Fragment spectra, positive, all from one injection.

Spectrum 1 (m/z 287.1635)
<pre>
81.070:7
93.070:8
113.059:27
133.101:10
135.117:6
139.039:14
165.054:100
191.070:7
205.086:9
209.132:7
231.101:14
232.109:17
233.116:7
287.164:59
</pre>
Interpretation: The ion is C18H23O3+. Estimated probability 0.99. Eluted at 0.1 min.
Peak assignments: 81.070: C6H9+; 93.070: C7H9+; 113.059: C6H9O2+; 133.101: C10H13+; 135.117: C10H15+; 139.039: C7H7O3+; 165.054: C9H9O3+; 191.070: C11H11O3+; 205.086: C12H13O3+; 209.132: C16H17+; 231.101: C14H15O3+; 232.109: C14H16O3+•; 233.116: C14H17O3+; 287.164: C18H23O3+ precursor

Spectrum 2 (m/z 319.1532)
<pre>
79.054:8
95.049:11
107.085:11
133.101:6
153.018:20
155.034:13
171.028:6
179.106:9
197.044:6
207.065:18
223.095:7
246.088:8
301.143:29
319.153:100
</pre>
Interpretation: The ion is C18H23O5+. Estimated probability 1.00. Eluted at 0.1 min.
Peak assignments: 79.054: C6H7+; 95.049: C6H7O+; 107.085: C8H11+; 133.101: C10H13+; 153.018: C7H5O4+; 155.034: C7H7O4+; 171.028: C7H7O5+; 179.106: C11H15O2+; 197.044: C9H9O5+; 207.065: C11H11O4+; 246.088: C14H14O4+•; 301.143: C18H21O4+; 319.153: C18H23O5+ precursor

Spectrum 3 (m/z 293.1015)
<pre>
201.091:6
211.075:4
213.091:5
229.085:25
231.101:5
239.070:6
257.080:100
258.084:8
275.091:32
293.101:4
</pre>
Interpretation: Formula C15H16O6, ion [M+H]+. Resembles Altenuene (COc1cc(O)c2c(c1)C1=CC(O)C(O)CC1(C)OC2=O) but not peak for peak; possibly an isomer. Eluted at 0.1 min.
Peak assignments: 201.091: C13H13O2+; 211.075: C14H11O2+; 213.091: C14H13O2+; 229.085: C14H13O3+; 231.101: C14H15O3+; 239.070: C15H11O3+; 257.080: C15H13O4+; 275.091: C15H15O5+; 293.101: C15H17O6+ precursor

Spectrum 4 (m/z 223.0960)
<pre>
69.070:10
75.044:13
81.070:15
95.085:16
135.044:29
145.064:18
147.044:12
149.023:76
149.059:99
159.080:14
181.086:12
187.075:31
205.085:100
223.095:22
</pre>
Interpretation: The ion is C12H15O4+. Estimated probability 1.00. Eluted at 0.1 min.
Peak assignments: 69.070: C5H9+; 75.044: C3H7O2+; 81.070: C6H9+; 95.085: C7H11+; 135.044: C8H7O2+; 145.064: C10H9O+; 147.044: C9H7O2+; 149.023: C8H5O3+; 149.059: C9H9O2+; 159.080: C11H11O+; 181.086: C10H13O3+; 187.075: C12H11O2+; 205.085: C12H13O3+; 223.095: C12H15O4+ precursor

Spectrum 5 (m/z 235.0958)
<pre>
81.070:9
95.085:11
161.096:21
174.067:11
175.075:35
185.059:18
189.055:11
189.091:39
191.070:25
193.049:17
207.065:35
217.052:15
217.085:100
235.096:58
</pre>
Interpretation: Likely formula C13H14O4 ([M+H]+, ion C13H15O4+). Estimated probability 0.81. Eluted at 0.1 min.
Peak assignments: 81.070: C6H9+; 95.085: C7H11+; 161.096: C11H13O+; 174.067: C11H10O2+•; 175.075: C11H11O2+; 185.059: C12H9O2+; 189.055: C11H9O3+; 189.091: C12H13O2+; 191.070: C11H11O3+; 193.049: C10H9O4+; 207.065: C11H11O4+; 217.085: C13H13O3+; 235.096: C13H15O4+ precursor

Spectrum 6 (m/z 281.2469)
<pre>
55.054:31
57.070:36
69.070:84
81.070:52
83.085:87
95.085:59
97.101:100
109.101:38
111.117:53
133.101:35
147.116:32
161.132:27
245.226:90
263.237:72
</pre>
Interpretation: The ion is C18H33O2+. Estimated probability 1.00. Eluted at 0.2 min.
Peak assignments: 55.054: C4H7+; 57.070: C4H9+; 69.070: C5H9+; 81.070: C6H9+; 83.085: C6H11+; 95.085: C7H11+; 97.101: C7H13+; 109.101: C8H13+; 111.117: C8H15+; 133.101: C10H13+; 147.116: C11H15+; 245.226: C18H29+; 263.237: C18H31O+

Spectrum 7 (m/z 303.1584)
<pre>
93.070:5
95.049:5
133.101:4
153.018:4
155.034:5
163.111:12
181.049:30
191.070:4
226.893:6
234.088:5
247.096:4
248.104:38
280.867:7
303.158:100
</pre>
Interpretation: The ion is C18H23O4+. Estimated probability 0.99. Eluted at 0.2 min.
Peak assignments: 93.070: C7H9+; 95.049: C6H7O+; 133.101: C10H13+; 153.018: C7H5O4+; 155.034: C7H7O4+; 163.111: C11H15O+; 181.049: C9H9O4+; 191.070: C11H11O3+; 234.088: C13H14O4+•; 247.096: C14H15O4+; 248.104: C14H16O4+•; 303.158: C18H23O4+ precursor

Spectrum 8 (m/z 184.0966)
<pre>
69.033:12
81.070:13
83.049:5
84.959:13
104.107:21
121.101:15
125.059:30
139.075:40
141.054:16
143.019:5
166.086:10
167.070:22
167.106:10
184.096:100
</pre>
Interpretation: The ion is C9H14NO3+. Estimated probability 1.00. Eluted at 0.2 min.
Peak assignments: 69.033: C4H5O+; 81.070: C6H9+; 83.049: C5H7O+; 125.059: C7H9O2+; 139.075: C8H11O2+; 141.054: C7H9O3+; 166.086: C9H12NO2+; 167.070: C9H11O3+; 184.096: C9H14NO3+ precursor

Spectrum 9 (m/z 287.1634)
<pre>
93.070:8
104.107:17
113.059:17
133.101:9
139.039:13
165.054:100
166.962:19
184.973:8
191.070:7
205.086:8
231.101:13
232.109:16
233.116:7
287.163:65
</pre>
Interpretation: The ion is C18H23O3+. Estimated probability 0.99. Eluted at 0.2 min.
Peak assignments: 93.070: C7H9+; 113.059: C6H9O2+; 133.101: C10H13+; 139.039: C7H7O3+; 165.054: C9H9O3+; 191.070: C11H11O3+; 205.086: C12H13O3+; 231.101: C14H15O3+; 232.109: C14H16O3+•; 233.116: C14H17O3+; 287.163: C18H23O3+ precursor
Ranked candidates: 0.07 COc1cc(C2C(C)C=CC3CC=CCC32)oc(=O)c1C as [M+H]+ (in silico); 0.05 prosolanapyrone II, CC=CC=CCCCCC=Cc1cc(OC)c(CO)c(=O)o1 as [M+H-H2O]+; 0.88 other

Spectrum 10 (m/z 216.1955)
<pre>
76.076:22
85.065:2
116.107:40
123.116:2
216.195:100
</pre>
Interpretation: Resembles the [M+H]+ spectrum of 4-Hydroxy-1-(2-hydroxyethyl)-2,2,6,6-tetramethylpiperidine (CC1(C)CC(O)CC(C)(C)N1CCO, m/z 202.1802); the precursor differs by +CH2. Ion C12H26NO2+, neutral C12H25NO2. The formula is firmer than the structure. Eluted at 0.3 min.
Peak assignments: 76.076: C3H10NO+; 85.065: C5H9O+; 116.107: C6H14NO+; 123.116: C9H15+; 216.195: C12H26NO2+ precursor

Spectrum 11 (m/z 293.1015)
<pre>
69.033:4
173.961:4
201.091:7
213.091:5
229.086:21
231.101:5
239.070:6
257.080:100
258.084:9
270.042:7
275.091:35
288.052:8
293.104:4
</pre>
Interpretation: Formula C15H16O6, ion [M+H]+. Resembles Altenuene (COc1cc(O)c2c(c1)C1=CC(O)C(O)CC1(C)OC2=O) but not peak for peak; possibly an isomer. Eluted at 0.3 min.
Peak assignments: 201.091: C13H13O2+; 213.091: C14H13O2+; 229.086: C14H13O3+; 231.101: C14H15O3+; 239.070: C15H11O3+; 257.080: C15H13O4+; 275.091: C15H15O5+; 293.104: C15H17O6+ precursor

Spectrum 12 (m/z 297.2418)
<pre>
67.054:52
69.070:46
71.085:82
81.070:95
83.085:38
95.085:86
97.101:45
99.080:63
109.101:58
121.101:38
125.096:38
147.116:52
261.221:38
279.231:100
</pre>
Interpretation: The ion is C18H33O3+. Estimated probability 1.00. Eluted at 0.4 min.
Peak assignments: 67.054: C5H7+; 69.070: C5H9+; 71.085: C5H11+; 81.070: C6H9+; 83.085: C6H11+; 95.085: C7H11+; 97.101: C7H13+; 99.080: C6H11O+; 109.101: C8H13+; 121.101: C9H13+; 125.096: C8H13O+; 147.116: C11H15+; 261.221: C18H29O+; 279.231: C18H31O2+

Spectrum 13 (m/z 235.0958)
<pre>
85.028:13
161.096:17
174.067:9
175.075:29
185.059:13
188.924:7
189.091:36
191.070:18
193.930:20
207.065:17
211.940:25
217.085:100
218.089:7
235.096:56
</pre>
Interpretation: Likely formula C13H14O4 ([M+H]+, ion C13H15O4+). Estimated probability 0.80. Eluted at 0.4 min.
Peak assignments: 85.028: C4H5O2+; 161.096: C11H13O+; 175.075: C11H11O2+; 185.059: C12H9O2+; 189.091: C12H13O2+; 191.070: C11H11O3+; 207.065: C11H11O4+; 217.085: C13H13O3+; 235.096: C13H15O4+ precursor

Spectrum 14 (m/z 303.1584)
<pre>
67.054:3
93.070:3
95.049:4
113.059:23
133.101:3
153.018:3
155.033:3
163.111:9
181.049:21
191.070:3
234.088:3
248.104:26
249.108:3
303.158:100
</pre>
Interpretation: The ion is C18H23O4+. Estimated probability 0.98. Eluted at 0.4 min.
Peak assignments: 67.054: C5H7+; 93.070: C7H9+; 95.049: C6H7O+; 113.059: C6H9O2+; 133.101: C10H13+; 153.018: C7H5O4+; 155.033: C7H7O4+; 163.111: C11H15O+; 181.049: C9H9O4+; 191.070: C11H11O3+; 234.088: C13H14O4+•; 248.104: C14H16O4+•; 303.158: C18H23O4+ precursor

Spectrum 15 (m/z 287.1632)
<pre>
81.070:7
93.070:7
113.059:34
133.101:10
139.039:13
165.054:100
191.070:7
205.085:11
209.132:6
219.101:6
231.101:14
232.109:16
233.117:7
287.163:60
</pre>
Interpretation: The ion is C18H23O3+. Estimated probability 0.99. Eluted at 0.4 min.
Peak assignments: 81.070: C6H9+; 93.070: C7H9+; 113.059: C6H9O2+; 133.101: C10H13+; 139.039: C7H7O3+; 165.054: C9H9O3+; 191.070: C11H11O3+; 205.085: C12H13O3+; 209.132: C16H17+; 219.101: C13H15O3+; 231.101: C14H15O3+; 232.109: C14H16O3+•; 233.117: C14H17O3+; 287.163: C18H23O3+ precursor

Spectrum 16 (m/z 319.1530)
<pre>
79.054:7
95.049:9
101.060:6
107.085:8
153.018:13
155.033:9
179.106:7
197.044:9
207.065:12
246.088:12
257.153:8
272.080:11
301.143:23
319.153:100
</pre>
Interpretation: Likely formula C18H22O5 ([M+H]+, ion C18H23O5+). Estimated probability 0.91. Eluted at 0.4 min.
Peak assignments: 79.054: C6H7+; 95.049: C6H7O+; 101.060: C5H9O2+; 107.085: C8H11+; 153.018: C7H5O4+; 155.033: C7H7O4+; 179.106: C11H15O2+; 197.044: C9H9O5+; 207.065: C11H11O4+; 246.088: C14H14O4+•; 257.153: C17H21O2+; 301.143: C18H21O4+; 319.153: C18H23O5+ precursor

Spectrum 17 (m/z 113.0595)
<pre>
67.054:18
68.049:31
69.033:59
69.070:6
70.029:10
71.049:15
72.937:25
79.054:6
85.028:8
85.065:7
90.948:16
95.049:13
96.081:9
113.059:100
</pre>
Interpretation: The ion is C6H9O2+. May be an in-source fragment. Estimated probability 1.00. Eluted at 0.5 min.
Peak assignments: 67.054: C5H7+; 69.033: C4H5O+; 69.070: C5H9+; 71.049: C4H7O+; 85.028: C4H5O2+; 85.065: C5H9O+; 95.049: C6H7O+; 113.059: C6H9O2+ precursor

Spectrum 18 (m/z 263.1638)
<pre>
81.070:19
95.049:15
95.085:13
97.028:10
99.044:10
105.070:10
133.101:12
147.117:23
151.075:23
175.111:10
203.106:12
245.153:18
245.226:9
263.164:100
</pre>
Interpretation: The ion is C16H23O3+. Estimated probability 1.00. Eluted at 0.5 min.
Peak assignments: 81.070: C6H9+; 95.049: C6H7O+; 95.085: C7H11+; 97.028: C5H5O2+; 99.044: C5H7O2+; 105.070: C8H9+; 133.101: C10H13+; 147.117: C11H15+; 151.075: C9H11O2+; 175.111: C12H15O+; 203.106: C13H15O2+; 245.153: C16H21O2+; 263.164: C16H23O3+ precursor
Ranked candidates for C16H24O4 [M+H-H2O]+: 0.28 CC1CCCC=CC2CC(O)CC2C(O)C=CC(=O)O1; 0.72 other

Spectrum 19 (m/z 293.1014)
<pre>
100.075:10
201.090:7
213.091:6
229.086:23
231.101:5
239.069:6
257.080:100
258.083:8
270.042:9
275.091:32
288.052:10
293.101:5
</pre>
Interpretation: Tentative: Altenuene (C15H16O6, [M+H]+), COc1cc(O)c2c(c1)C1=CC(O)C(O)CC1(C)OC2=O, or a close isomer. Eluted at 0.5 min.
Peak assignments: 201.090: C13H13O2+; 213.091: C14H13O2+; 229.086: C14H13O3+; 231.101: C14H15O3+; 239.069: C15H11O3+; 257.080: C15H13O4+; 275.091: C15H15O5+; 293.101: C15H17O6+ precursor

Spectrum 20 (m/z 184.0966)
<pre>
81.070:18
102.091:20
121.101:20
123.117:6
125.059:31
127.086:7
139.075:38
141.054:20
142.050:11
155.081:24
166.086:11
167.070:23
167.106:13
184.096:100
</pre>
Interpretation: The ion is C9H14NO3+. May be an in-source fragment. Estimated probability 0.99. Eluted at 0.6 min.
Peak assignments: 81.070: C6H9+; 102.091: C5H12NO+; 125.059: C7H9O2+; 139.075: C8H11O2+; 141.054: C7H9O3+; 142.050: C6H8NO3+; 166.086: C9H12NO2+; 167.070: C9H11O3+; 184.096: C9H14NO3+ precursor

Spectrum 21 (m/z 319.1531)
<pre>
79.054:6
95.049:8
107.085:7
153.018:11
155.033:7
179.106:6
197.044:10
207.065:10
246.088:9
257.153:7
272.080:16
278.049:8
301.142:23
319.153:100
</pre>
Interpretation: Likely formula C18H22O5 ([M+H]+, ion C18H23O5+). Estimated probability 0.92. Eluted at 0.6 min.
Peak assignments: 79.054: C6H7+; 95.049: C6H7O+; 107.085: C8H11+; 153.018: C7H5O4+; 155.033: C7H7O4+; 179.106: C11H15O2+; 197.044: C9H9O5+; 207.065: C11H11O4+; 246.088: C14H14O4+•; 257.153: C17H21O2+; 301.142: C18H21O4+; 319.153: C18H23O5+ precursor

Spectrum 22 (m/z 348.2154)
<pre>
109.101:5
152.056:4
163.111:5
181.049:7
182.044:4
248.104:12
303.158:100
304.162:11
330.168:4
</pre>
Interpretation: The ion is C20H30NO4+. Estimated probability 0.96. Eluted at 0.6 min.
Peak assignments: 109.101: C8H13+; 163.111: C11H15O+; 181.049: C9H9O4+; 182.044: C8H8NO4+; 248.104: C14H16O4+•; 303.158: C18H23O4+

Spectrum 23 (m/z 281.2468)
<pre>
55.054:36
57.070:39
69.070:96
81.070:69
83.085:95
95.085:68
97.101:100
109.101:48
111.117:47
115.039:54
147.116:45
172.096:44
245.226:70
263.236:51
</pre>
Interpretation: The ion is C18H33O2+. Estimated probability 1.00. Eluted at 0.7 min.
Peak assignments: 55.054: C4H7+; 57.070: C4H9+; 69.070: C5H9+; 81.070: C6H9+; 83.085: C6H11+; 95.085: C7H11+; 97.101: C7H13+; 109.101: C8H13+; 111.117: C8H15+; 147.116: C11H15+; 245.226: C18H29+; 263.236: C18H31O+

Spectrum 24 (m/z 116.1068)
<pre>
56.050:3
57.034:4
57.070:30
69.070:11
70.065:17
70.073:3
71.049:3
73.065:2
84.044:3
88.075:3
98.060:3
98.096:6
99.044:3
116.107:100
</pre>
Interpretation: The ion is C6H14NO+. Estimated probability 1.00. Eluted at 0.8 min.
Peak assignments: 56.050: C3H6N+; 57.034: C3H5O+; 57.070: C4H9+; 69.070: C5H9+; 70.065: C4H8N+; 71.049: C4H7O+; 73.065: C4H9O+; 88.075: C4H10NO+; 98.096: C6H12N+; 116.107: C6H14NO+ precursor

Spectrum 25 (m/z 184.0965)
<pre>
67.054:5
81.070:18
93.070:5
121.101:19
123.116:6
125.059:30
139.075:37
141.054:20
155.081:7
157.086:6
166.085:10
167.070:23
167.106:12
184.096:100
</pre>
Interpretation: Likely formula C9H13NO3 ([M+H]+, ion C9H14NO3+). Estimated probability 0.92. Eluted at 0.8 min.
Peak assignments: 67.054: C5H7+; 81.070: C6H9+; 93.070: C7H9+; 125.059: C7H9O2+; 139.075: C8H11O2+; 141.054: C7H9O3+; 157.086: C8H13O3+; 166.085: C9H12NO2+; 167.070: C9H11O3+; 184.096: C9H14NO3+ precursor
Ranked candidates for C9H13NO3 [M+H]+: 0.20 3-Aipta, CC(=O)C1=C(O)C(C(C)C)NC1=O; 0.80 other

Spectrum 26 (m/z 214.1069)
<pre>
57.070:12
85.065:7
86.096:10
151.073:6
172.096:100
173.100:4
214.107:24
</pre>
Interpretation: The ion is C10H16NO4+. Estimated probability 1.00. Eluted at 0.8 min.
Peak assignments: 57.070: C4H9+; 85.065: C5H9O+; 86.096: C5H12N+; 172.096: C8H14NO3+; 214.107: C10H16NO4+ precursor

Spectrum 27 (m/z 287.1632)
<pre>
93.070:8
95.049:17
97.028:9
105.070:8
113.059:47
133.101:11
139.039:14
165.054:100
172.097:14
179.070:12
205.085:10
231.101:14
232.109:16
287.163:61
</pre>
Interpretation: The ion is C18H23O3+. Estimated probability 0.99. Eluted at 0.8 min.
Peak assignments: 93.070: C7H9+; 95.049: C6H7O+; 97.028: C5H5O2+; 105.070: C8H9+; 113.059: C6H9O2+; 133.101: C10H13+; 139.039: C7H7O3+; 165.054: C9H9O3+; 179.070: C10H11O3+; 205.085: C12H13O3+; 231.101: C14H15O3+; 232.109: C14H16O3+•; 287.163: C18H23O3+ precursor
Ranked candidates: 0.07 COc1cc(C2C(C)C=CC3CC=CCC32)oc(=O)c1C as [M+H]+ (in silico); 0.05 prosolanapyrone II, CC=CC=CCCCCC=Cc1cc(OC)c(CO)c(=O)o1 as [M+H-H2O]+; 0.88 other

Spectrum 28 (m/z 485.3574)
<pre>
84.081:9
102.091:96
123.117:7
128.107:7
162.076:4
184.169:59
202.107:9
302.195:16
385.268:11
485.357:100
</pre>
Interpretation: Likely formula C26H48N2O6 ([M+H]+, ion C26H49N2O6+). Likely class: Piperidines. Estimated probability 0.98. Eluted at 0.8 min.
Peak assignments: 84.081: C5H10N+; 102.091: C5H12NO+; 123.117: C9H15+; 128.107: C7H14NO+; 162.076: C6H12NO4+; 184.169: C11H22NO+; 202.107: C9H16NO4+; 302.195: C15H28NO5+; 385.268: C20H37N2O5+; 485.357: C26H49N2O6+ precursor
Ranked candidates for C26H48N2O6 [M+H]+: 0.49 CC1(C)CC(OC(=O)CCC(=O)OC2CC(C)(C)N(CCO)C(C)(C)C2)CC(C)(C)N1CCO; 0.05 CCON1C(C)(C)CC(OC(=O)CCC(=O)OC2CC(C)(C)N(OCC)C(C)(C)C2)CC1(C)C; 0.46 other

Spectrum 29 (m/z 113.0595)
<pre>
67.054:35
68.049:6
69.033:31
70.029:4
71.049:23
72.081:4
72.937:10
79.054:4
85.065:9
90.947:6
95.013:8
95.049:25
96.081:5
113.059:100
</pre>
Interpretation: The ion is C6H9O2+. Estimated probability 1.00. Eluted at 0.8 min.
Peak assignments: 67.054: C5H7+; 69.033: C4H5O+; 71.049: C4H7O+; 85.065: C5H9O+; 95.049: C6H7O+; 113.059: C6H9O2+ precursor
Ranked candidates for C6H10O3 [M+H-H2O]+: 0.14 (Hydroxyethyl)methacrylate, C=C(C)C(=O)OCCO; 0.86 other

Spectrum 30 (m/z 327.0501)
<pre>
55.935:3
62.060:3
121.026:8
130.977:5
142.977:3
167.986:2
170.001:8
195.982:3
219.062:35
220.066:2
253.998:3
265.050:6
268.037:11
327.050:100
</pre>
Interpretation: Likely formula C12H16O7S ([M+Na]+, ion C12H16NaO7S+). Estimated probability 0.93. Eluted at 0.9 min.
Peak assignments: 121.026: C5H6NaO2+; 130.977: C2H4NaO3S+; 142.977: C3H4NaO3S+; 219.062: C10H12NaO4+; 265.050: C11H14NaO4S+; 268.037: C10H13NaO5S+•; 327.050: C12H16NaO7S+ precursor

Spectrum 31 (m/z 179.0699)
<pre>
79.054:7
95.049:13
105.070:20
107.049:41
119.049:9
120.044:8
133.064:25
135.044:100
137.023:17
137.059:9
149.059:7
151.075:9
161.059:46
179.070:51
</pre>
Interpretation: The ion is C10H11O3+. Estimated probability 1.00. Eluted at 0.9 min.
Peak assignments: 79.054: C6H7+; 95.049: C6H7O+; 105.070: C8H9+; 107.049: C7H7O+; 119.049: C8H7O+; 133.064: C9H9O+; 135.044: C8H7O2+; 137.023: C7H5O3+; 137.059: C8H9O2+; 149.059: C9H9O2+; 151.075: C9H11O2+; 161.059: C10H9O2+; 179.070: C10H11O3+ precursor

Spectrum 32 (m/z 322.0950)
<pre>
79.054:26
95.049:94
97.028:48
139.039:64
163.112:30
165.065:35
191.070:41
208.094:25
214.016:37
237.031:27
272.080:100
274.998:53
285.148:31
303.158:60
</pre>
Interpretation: The ion is C12H20NO7S+. This ion alone may not settle the call. Estimated probability 0.95. Eluted at 0.9 min.
Peak assignments: 79.054: C6H7+; 95.049: C6H7O+; 97.028: C5H5O2+; 139.039: C7H7O3+; 163.112: C11H15O+; 191.070: C11H11O3+; 272.080: C8H18NO7S+

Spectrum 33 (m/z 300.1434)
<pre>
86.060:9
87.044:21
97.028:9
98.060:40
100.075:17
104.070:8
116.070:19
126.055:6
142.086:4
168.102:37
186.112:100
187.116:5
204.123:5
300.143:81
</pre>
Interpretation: The ion is C14H22NO6+. Estimated probability 0.93. Eluted at 0.9 min.
Peak assignments: 86.060: C4H8NO+; 87.044: C4H7O2+; 97.028: C5H5O2+; 98.060: C5H8NO+; 100.075: C5H10NO+; 104.070: C4H10NO2+; 116.070: C5H10NO2+; 126.055: C6H8NO2+; 142.086: C7H12NO2+; 168.102: C9H14NO2+; 186.112: C9H16NO3+; 204.123: C9H18NO4+; 300.143: C14H22NO6+ precursor

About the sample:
Organism or sample type: Alternaria
Mass spectrometer: Q Exactive
Time: 3 weeks
Method: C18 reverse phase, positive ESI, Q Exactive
Material: fungal culture extract
Extract: ethyl acetate
Dataset: Chemical and Genetic Fungal Diversity
Keywords: LCMS, ALTERNARIA
MassIVE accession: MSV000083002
